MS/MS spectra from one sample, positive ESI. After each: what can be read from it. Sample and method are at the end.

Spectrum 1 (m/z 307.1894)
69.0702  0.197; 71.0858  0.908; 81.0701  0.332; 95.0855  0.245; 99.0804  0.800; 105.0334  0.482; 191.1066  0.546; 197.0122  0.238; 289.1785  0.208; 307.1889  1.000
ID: Fragment formulas: 191.1066 C12H15O2+, 105.0334 C7H5O+, 99.0804 C6H11O+, 71.0858 C5H11+. Composition C18H27O4+; not identified further. Retention 5.9 min.

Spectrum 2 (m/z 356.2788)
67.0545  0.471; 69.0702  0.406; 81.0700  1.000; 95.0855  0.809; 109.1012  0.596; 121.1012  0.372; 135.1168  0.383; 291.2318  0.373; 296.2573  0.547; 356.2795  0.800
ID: Peaks explained: 109.1012 C8H13+, 95.0855 C7H11+, 81.0700 C6H9+. Composition C20H38NO4+; not identified further. Retention 5.9 min.

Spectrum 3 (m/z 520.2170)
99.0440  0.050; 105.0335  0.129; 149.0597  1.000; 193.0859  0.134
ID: Peaks explained: 193.0859 C11H13O3+, 149.0597 C9H9O2+, 105.0335 C7H5O+, 99.0440 C5H7O2+. Ion C26H34NO10+, likely [M+NH4]+ of C26H30O10; structure open. Retention 5.9 min.
Candidates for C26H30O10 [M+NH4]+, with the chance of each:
O=C(CCC(=O)OCCOCCOC(=O)c1ccccc1)OCCOCCOC(=O)c1ccccc1 (in silico) 0.23
other 0.77

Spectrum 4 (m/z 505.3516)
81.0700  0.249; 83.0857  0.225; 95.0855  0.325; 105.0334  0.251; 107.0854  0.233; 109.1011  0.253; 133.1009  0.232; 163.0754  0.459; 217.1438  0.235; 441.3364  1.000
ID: Ion C30H49O6+, likely [M+H]+ of C30H48O6; structure open. Retention 6.0 min.
Candidates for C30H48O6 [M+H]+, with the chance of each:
CC(C)(CCCCC1CCCC(C=CC2CCCC(CCCCC(C)(C)C(=O)O)C2=O)C1=O)C(=O)O 0.16
other 0.84

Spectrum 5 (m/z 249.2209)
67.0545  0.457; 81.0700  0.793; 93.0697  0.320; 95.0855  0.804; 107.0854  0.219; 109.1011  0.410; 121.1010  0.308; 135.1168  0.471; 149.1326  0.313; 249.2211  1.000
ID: Fragment formulas: 135.1168 C10H15+, 95.0855 C7H11+, 81.0700 C6H9+. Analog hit: FA 18:2 | [M+H-H2O]+ | delta -14.0157 | -CH2. Ion formula C17H29O+. Retention 6.0 min.

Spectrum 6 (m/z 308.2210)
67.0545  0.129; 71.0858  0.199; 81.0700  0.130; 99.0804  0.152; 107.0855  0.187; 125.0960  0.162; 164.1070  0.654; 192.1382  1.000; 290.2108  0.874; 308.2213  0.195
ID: Fragment formulas: 290.2108 C18H28NO2+, 192.1382 C12H18NO+. Ion C18H30NO3+, likely [M+H]+ of C18H29NO3; structure open. Retention 6.0 min.

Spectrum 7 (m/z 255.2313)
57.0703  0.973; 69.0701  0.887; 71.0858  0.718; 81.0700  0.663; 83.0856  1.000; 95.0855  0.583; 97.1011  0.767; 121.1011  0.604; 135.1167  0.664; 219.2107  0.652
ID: Composition C16H31O2+; not identified further. Retention 6.0 min.

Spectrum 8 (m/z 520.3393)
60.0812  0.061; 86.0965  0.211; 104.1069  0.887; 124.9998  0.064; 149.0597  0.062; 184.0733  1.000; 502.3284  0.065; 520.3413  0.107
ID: Fragment formulas: 502.3284 C26H49NO6P+, 184.0733 C5H15NO4P+, 104.1069 C5H14NO+, 86.0965 C5H12N+. Level 3: LPC 18:2 | C26H50NO7P | [M+H]+. Double-bond position and branching are not determined. Retention 6.1 min.

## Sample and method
Species: Homo sapiens
Acquired on: Q Exactive
Material: feces
Method: C18 RP-UHPLC Q Exactive positive
Dose: 1 mg feces
Dataset: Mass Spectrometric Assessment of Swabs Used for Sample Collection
